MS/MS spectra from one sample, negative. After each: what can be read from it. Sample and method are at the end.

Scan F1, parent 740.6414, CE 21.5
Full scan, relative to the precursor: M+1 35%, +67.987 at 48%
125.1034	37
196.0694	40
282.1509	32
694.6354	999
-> Composition C44H86NO7-; not identified further. Class: Sphingolipids. Estimated probability 0.95. Elutes at 21.8 min.
Peaks:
  694.6354: C43H84NO5-

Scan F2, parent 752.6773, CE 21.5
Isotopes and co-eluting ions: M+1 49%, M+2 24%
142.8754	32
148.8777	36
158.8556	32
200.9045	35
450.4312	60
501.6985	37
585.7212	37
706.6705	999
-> Composition C46H90NO6-; not identified further. Class: Sphingolipids. Estimated probability 0.98. Elutes at 24.3 min.
Peaks:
  450.4312: C29H56NO2-
  706.6705: C45H88NO4-

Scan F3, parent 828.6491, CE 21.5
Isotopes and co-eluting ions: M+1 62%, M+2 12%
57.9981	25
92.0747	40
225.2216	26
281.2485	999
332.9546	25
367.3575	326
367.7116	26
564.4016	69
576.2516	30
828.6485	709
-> Ion C47H91NO8P-, likely [M-H]- of C47H92NO8P; structure open. Class: Glycerophospholipids. Estimated probability 1.00. Elutes at 23.9 min.
Peaks:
  281.2485: C18H33O2-
  367.3575: C24H47O2-
  564.4016: C29H59NO7P-
  828.6485: C47H91NO8P- precursor

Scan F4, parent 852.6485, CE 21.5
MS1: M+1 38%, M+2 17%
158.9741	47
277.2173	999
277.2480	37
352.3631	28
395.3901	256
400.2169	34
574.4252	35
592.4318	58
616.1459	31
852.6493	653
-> Ion C49H91NO8P-, likely [M-H]- of C49H92NO8P; structure open. Class: Glycerophospholipids. Estimated probability 0.99. Elutes at 23.3 min.
Peaks:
  277.2173: C18H29O2-
  395.3901: C26H51O2-
  852.6493: C49H91NO8P- precursor

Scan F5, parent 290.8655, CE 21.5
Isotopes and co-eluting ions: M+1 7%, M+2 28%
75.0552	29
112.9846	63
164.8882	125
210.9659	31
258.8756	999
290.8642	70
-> No annotation. Elutes at 25.2 min.

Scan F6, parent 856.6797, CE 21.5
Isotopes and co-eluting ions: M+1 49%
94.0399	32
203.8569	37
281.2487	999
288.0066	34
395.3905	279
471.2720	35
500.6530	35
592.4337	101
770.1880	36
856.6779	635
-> Lipid PE 44:1 (C49H96NO8P, [M-H]-); chains and positions are not fixed. Estimated probability 0.97. Elutes at 25.3 min.
Peaks:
  281.2487: C18H33O2-
  592.4337: C31H63NO7P-
  856.6779: C49H95NO8P- precursor

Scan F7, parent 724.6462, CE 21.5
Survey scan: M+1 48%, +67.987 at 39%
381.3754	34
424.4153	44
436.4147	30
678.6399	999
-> Composition C44H86NO6-; not identified further. Class: Sphingolipids. Estimated probability 1.00. Elutes at 22.6 min.
Peaks:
  424.4153: C27H54NO2-
  678.6399: C43H84NO4-

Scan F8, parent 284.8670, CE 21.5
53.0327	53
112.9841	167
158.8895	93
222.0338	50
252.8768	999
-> No confident match or formula. Elutes at 25.2 min.

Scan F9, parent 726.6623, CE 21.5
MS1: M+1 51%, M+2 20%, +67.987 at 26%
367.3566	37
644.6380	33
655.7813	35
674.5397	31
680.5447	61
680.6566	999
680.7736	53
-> Composition C44H88NO6-; not identified further. Estimated probability 0.96. Elutes at 23.2 min.
Peaks:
  680.6566: C43H86NO4-

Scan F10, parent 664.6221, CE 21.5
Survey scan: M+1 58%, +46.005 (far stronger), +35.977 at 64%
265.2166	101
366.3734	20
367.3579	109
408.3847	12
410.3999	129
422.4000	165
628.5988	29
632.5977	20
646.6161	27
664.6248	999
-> No annotation. Elutes at 21.6 min.

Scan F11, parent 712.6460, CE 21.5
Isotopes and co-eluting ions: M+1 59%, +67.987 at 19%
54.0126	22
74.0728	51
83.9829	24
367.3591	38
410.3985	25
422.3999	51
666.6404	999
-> Composition C43H86NO6-; not identified further. Estimated probability 1.00. Elutes at 22.5 min.
Peaks:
  422.3999: C27H52NO2-
  666.6404: C42H84NO4-

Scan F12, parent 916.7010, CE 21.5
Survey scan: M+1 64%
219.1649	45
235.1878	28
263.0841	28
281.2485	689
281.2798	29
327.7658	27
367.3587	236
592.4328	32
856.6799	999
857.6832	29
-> Head-group and chain ions give phosphatidylcholine: PC 18:1_24:0, C50H98NO8P, [M+HCOO]-. Double-bond positions are not determined. Elutes at 23.4 min.
Peaks:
  281.2485: C18H33O2-
  367.3587: C24H47O2-
  856.6799: C49H95NO8P-

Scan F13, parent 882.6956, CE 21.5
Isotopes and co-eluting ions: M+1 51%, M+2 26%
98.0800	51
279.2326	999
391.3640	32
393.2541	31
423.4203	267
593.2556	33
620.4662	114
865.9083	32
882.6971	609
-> Lipid PE 46:2 (C51H98NO8P, [M-H]-); chains and positions are not fixed. Estimated probability 0.91. Elutes at 25.6 min.
Peaks:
  279.2326: C18H31O2-
  423.4203: C28H55O2-
  620.4662: C33H67NO7P-
  882.6971: C51H97NO8P- precursor

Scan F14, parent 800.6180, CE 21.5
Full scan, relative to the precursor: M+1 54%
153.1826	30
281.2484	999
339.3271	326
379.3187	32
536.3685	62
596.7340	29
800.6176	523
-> Ion C45H87NO8P-, likely [M-H]- of C45H88NO8P; structure open. Class: Glycerophospholipids. Estimated probability 1.00. Elutes at 21.8 min.
Peaks:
  281.2484: C18H33O2-
  339.3271: C22H43O2-
  800.6176: C45H87NO8P- precursor

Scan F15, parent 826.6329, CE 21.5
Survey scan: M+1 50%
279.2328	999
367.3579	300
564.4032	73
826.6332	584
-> [M-H]- of PE 18:2_24:0, C47H90NO8P (rule-based lipid annotation). Elutes at 22.5 min.
Peaks:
  279.2328: C18H31O2-
  367.3579: C24H47O2-
  564.4032: C29H59NO7P-
  826.6332: C47H89NO8P- precursor

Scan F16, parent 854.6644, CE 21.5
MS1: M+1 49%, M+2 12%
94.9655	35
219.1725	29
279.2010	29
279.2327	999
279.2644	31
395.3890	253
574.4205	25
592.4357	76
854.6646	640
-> Ion C49H93NO8P-, likely [M-H]- of C49H94NO8P; structure open. Class: Glycerophospholipids. Estimated probability 0.99. Elutes at 24.3 min.
Peaks:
  279.2327: C18H31O2-
  395.3890: C26H51O2-
  592.4357: C31H63NO7P-
  854.6646: C49H93NO8P- precursor

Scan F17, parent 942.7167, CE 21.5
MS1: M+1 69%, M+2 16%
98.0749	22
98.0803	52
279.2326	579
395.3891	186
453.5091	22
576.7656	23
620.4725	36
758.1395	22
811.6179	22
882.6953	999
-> Fragments are those of a phosphatidylcholine. Mass fits PC 18:2_26:0, C52H100NO8P, as [M+HCOO]-. Elutes at 24.0 min.
Peaks:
  279.2326: C18H31O2-
  395.3891: C26H51O2-
  882.6953: C51H97NO8P-

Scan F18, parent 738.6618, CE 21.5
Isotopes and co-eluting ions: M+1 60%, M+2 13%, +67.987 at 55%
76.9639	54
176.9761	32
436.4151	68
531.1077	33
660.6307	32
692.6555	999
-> Composition C45H88NO6-; not identified further. Class: Sphingolipids. Estimated probability 1.00. Elutes at 23.4 min.
Peaks:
  436.4151: C28H54NO2-
  692.6555: C44H86NO4-

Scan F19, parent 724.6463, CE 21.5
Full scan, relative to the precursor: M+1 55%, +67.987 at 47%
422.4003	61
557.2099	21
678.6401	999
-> Composition C44H86NO6-; not identified further. Class: Sphingolipids. Estimated probability 1.00. Elutes at 22.2 min.
Peaks:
  422.4003: C27H52NO2-
  678.6401: C43H84NO4-

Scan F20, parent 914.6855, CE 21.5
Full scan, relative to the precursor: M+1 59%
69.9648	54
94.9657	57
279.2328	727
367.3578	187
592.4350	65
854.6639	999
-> Head-group and chain ions give phosphatidylcholine: PC 18:2_24:0, C50H96NO8P, [M+HCOO]-. Elutes at 22.0 min.
Peaks:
  279.2328: C18H31O2-
  367.3578: C24H47O2-
  592.4350: C31H63NO7P-
  854.6639: C49H93NO8P-

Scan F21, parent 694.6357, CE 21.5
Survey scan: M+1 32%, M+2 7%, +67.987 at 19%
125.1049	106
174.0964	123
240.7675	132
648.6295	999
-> Composition C43H84NO5-; not identified further. Estimated probability 0.97. Elutes at 22.1 min.
Peaks:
  648.6295: C42H82NO3-

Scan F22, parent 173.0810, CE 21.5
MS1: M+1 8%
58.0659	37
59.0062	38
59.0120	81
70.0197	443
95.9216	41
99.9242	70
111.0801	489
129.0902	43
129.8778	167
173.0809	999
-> No confident match or formula. Elutes at 24.1 min.

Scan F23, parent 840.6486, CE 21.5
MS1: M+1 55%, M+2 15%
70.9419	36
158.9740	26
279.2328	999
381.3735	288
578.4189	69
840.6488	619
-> [M-H]- of PE 18:2_25:0, C48H92NO8P (rule-based lipid annotation). Elutes at 23.6 min.
Peaks:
  279.2328: C18H31O2-
  381.3735: C25H49O2-
  578.4189: C30H61NO7P-
  840.6488: C48H91NO8P- precursor

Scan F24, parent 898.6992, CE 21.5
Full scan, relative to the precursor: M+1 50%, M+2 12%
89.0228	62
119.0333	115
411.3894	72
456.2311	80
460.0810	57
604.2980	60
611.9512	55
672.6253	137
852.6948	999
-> Composition C51H96NO11-; not identified further. Class: Sphingolipids. Estimated probability 0.97. Elutes at 22.4 min.
Peaks:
  852.6948: C50H94NO9-

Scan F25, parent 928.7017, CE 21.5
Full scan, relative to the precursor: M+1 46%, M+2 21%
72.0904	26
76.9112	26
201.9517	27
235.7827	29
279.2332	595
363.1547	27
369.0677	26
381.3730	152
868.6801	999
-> Head-group and chain ions give phosphatidylcholine: PC 18:2_25:0, C51H98NO8P, [M+HCOO]-. Elutes at 22.9 min.
Peaks:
  279.2332: C18H31O2-
  381.3730: C25H49O2-
  868.6801: C50H95NO8P-

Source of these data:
Source: Solanum lycopersicum
Mass spectrometer: Thermo Q Exactive Plus Orbitrap
Treatment: hypoxia (48 h waterlogging)
Strain: Moneymaker
Method: C30 reversed phase, negative mode
Material: roots
Extract: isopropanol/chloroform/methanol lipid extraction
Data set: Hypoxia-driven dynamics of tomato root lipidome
